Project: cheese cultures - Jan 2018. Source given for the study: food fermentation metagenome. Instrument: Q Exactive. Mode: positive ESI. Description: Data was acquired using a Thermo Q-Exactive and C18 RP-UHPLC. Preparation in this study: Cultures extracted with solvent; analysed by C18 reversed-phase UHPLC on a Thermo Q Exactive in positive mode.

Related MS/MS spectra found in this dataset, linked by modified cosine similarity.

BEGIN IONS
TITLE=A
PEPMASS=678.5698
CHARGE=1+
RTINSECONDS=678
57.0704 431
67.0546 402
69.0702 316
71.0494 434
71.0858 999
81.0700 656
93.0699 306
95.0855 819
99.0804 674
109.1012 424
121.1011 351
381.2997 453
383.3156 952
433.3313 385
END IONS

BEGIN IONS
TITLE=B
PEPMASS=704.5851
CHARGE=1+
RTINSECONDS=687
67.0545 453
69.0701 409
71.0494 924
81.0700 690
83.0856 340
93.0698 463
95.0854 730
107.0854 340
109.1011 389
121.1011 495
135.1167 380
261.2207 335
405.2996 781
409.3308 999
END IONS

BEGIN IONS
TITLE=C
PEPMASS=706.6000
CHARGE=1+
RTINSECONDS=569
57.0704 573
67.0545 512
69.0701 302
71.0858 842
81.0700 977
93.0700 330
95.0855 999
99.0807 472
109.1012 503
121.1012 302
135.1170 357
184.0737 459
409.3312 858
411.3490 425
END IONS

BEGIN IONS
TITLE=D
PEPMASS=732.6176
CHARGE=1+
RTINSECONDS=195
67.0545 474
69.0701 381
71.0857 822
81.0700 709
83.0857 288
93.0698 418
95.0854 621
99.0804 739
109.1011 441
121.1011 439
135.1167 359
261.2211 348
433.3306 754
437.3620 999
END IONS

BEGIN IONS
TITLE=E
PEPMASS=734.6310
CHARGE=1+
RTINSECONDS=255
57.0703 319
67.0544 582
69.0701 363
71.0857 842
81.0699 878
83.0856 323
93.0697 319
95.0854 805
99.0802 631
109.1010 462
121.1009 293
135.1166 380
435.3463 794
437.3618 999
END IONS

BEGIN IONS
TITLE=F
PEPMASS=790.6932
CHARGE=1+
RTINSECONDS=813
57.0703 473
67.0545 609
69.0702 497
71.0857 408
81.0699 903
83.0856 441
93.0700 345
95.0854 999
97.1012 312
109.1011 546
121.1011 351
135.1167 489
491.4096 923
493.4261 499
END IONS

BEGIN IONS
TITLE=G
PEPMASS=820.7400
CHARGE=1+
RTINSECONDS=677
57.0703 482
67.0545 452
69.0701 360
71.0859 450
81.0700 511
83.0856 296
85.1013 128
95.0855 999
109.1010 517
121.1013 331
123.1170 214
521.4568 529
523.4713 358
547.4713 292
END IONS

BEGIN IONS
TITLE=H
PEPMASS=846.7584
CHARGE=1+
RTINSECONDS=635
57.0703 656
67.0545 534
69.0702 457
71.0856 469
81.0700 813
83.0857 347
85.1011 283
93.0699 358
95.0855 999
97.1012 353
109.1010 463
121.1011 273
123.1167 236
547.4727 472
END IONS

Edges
A to D: +54.0478, +C4H6
B to D: +28.0324, +C2H4
D to E: +2.0135, +H2
E to F: +56.0622, +C4H8
C to E: +28.0311, +C2H4
F to H: +56.0652, +C4H8
G to H: +26.0184, +C2H2

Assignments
A: triacylglycerol; TG 38:3; C41H72O6; [M+NH4]+. Only the total of carbons and double bonds is known.
D: Lipid: TG 42:4 (C45H78O6, [M+NH4]+). Sum composition; the individual chains are not resolved.
B: Likely formula C43H74O6 ([M+NH4]+, ion C43H78NO6+). Likely class: Glycerolipids.
E: triacylglycerol; TG 42:3; C45H80O6; [M+NH4]+.
F: triacylglycerol; TG 46:3; C49H88O6; [M+NH4]+. Only the total of carbons and double bonds is known.
C: [M+NH4]+ of TG 40:3, C43H76O6 (rule-based lipid annotation).
H: Likely formula C53H96O6 ([M+NH4]+, ion C53H100NO6+). Likely class: Glycerolipids.
G: Likely formula C51H94O6 ([M+NH4]+, ion C51H98NO6+).
